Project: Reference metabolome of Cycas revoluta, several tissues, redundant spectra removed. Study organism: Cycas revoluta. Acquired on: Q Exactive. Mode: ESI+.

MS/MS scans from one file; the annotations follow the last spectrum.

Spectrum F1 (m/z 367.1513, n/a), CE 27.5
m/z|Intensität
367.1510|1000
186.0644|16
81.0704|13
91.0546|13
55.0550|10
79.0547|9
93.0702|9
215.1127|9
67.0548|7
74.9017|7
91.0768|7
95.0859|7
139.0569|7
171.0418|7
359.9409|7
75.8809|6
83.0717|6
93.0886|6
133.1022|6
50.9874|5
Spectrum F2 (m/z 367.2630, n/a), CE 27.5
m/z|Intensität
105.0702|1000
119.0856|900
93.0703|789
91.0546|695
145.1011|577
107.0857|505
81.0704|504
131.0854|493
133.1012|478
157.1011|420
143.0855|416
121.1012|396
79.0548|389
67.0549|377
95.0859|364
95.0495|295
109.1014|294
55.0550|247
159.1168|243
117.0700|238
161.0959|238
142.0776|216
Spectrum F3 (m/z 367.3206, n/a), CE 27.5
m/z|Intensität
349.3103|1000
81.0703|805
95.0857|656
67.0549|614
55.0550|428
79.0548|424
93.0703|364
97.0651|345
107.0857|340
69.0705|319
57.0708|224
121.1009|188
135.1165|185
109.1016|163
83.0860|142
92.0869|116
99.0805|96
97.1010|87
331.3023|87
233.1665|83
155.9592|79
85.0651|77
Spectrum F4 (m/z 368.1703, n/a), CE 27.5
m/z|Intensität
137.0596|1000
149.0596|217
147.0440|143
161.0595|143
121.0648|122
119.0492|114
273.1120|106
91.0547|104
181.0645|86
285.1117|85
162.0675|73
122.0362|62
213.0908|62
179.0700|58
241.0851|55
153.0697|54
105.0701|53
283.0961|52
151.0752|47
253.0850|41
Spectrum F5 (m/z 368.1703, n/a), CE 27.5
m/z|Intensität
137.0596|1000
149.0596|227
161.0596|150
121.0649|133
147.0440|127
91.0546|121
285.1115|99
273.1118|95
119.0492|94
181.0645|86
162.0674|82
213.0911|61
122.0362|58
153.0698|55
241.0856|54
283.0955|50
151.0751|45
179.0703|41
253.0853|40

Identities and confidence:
F1 (367.1513): Composition C20H24NaO5+; not identified further.
F2 (367.2630): Composition C25H35O2+; not identified further.
Candidates, with the chance of each: 0.19 CC(C=O)=CC=CC=C(C)C=CC=C(C)C=CC1C(C)=CC(O)CC1(C)C as [M+H]+ | 0.08 CC(C=O)=CC=CC=C(C)C=CC=C(C)C=CC1(O)C(C)(C)CCCC1(C)O as [M+H-H2O]+ | 0.73 not listed
F3 (367.3206): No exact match. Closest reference: MG 18:1 ([M+H-H2O]+ 339.2894), shifted by +28.0313 (+C2H4). That gives C23H43O3+. The link is tentative.
F4 (368.1703): C18H26NO7+; most likely C18H22O7 as [M+NH4]+. No structure assigned.
F5 (368.1703): C18H26NO7+; most likely C18H22O7 as [M+NH4]+. No structure assigned.
